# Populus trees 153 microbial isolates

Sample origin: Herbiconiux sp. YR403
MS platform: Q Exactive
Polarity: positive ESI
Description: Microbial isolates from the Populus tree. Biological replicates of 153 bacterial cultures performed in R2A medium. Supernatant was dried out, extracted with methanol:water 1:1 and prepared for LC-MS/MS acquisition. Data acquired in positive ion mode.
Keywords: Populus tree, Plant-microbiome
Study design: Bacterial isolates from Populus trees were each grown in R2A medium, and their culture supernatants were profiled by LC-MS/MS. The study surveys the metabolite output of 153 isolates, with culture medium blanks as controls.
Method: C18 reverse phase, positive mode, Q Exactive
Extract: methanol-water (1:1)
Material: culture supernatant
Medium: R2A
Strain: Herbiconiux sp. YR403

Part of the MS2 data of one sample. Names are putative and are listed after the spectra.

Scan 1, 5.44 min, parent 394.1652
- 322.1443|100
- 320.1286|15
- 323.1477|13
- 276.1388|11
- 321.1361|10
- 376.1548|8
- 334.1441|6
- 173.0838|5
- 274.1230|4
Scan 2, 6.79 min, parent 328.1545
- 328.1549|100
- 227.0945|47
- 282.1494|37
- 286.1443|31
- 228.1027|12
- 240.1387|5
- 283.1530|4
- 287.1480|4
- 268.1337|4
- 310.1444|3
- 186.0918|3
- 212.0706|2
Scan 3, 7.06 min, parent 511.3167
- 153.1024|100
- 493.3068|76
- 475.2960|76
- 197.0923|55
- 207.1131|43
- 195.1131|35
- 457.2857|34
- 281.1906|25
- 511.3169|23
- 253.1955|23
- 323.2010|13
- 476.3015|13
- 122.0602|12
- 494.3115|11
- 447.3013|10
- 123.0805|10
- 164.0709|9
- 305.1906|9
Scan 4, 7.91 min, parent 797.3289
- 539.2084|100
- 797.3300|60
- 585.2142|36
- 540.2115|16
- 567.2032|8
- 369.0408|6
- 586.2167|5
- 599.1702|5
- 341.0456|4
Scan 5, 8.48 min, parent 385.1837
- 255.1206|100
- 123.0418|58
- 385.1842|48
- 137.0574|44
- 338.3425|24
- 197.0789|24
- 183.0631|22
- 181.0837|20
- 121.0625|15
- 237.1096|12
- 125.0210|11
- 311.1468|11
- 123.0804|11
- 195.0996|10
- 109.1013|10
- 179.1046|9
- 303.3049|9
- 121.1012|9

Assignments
1 (394.1652): Ion formula probably C23H24NO5+.
Annotated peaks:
- m/z 376.1548 C23H22NO4+ (H2O lost)
- m/z 334.1441 C21H20NO3+ (C2H4O2 lost)
- m/z 322.1443 C20H20NO3+ (C3H4O2 lost)
- m/z 321.1361 C20H19NO3+•
- m/z 320.1286 C20H18NO3+ (C3H6O2 lost)
- m/z 276.1388 C19H18NO+
- m/z 274.1230 C19H16NO+
2 (328.1545): Likely formula C19H21NO4 ([M+H]+, ion C19H22NO4+).
Annotated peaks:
- m/z 328.1549 C19H22NO4+ precursor
- m/z 310.1444 C19H20NO3+ (H2O lost)
- m/z 286.1443 C17H20NO3+ (C2H2O lost)
- m/z 282.1494 C18H20NO2+ (CH2O2 lost)
- m/z 268.1337 C17H18NO2+ (C2H4O2 lost)
- m/z 240.1387 C16H18NO+ (C3H4O3 lost)
- m/z 228.1027 C14H14NO2+
- m/z 227.0945 C14H13NO2+•
- m/z 212.0706 C13H10NO2+
- m/z 186.0918 C12H12NO+
3 (511.3167): Composition C30H43N2O5+; not identified further.
Annotated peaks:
- m/z 511.3169 C30H43N2O5+ precursor
- m/z 493.3068 C30H41N2O4+ (H2O lost)
- m/z 475.2960 C30H39N2O3+ (2 H2O lost)
- m/z 457.2857 C30H37N2O2+ (3 H2O lost)
- m/z 447.3013 C29H39N2O2+ (CH2O2 + H2O lost)
- m/z 323.2010 C22H27O2+
- m/z 305.1906 C22H25O+
- m/z 281.1906 C20H25O+
- m/z 253.1955 C19H25+
- m/z 207.1131 C11H15N2O2+
- m/z 197.0923 C9H13N2O3+
- m/z 195.1131 C10H15N2O2+
- m/z 164.0709 C9H10NO2+
- m/z 153.1024 C8H13N2O+
- m/z 123.0805 C8H11O+
- m/z 122.0602 C7H8NO+
4 (797.3289): Not annotated.
5 (385.1837): Likely formula C17H30O8 ([M+Na]+, ion C17H30NaO8+).
Annotated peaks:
- m/z 385.1842 C17H30NaO8+ precursor
- m/z 311.1468 C14H24NaO6+ (C3H6O2 lost)
- m/z 255.1206 C11H20NaO5+
- m/z 237.1096 C11H18NaO4+
- m/z 197.0789 C8H14NaO4+
- m/z 195.0996 C9H16NaO3+
- m/z 183.0631 C7H12NaO4+
- m/z 181.0837 C8H14NaO3+
- m/z 179.1046 C9H16NaO2+
- m/z 137.0574 C6H10NaO2+
- m/z 125.0210 C4H6NaO3+
- m/z 123.0804 C8H11O+
- m/z 123.0418 C5H8NaO2+
- m/z 121.1012 C9H13+
- m/z 121.0625 C6H10NaO+
- m/z 109.1013 C8H13+
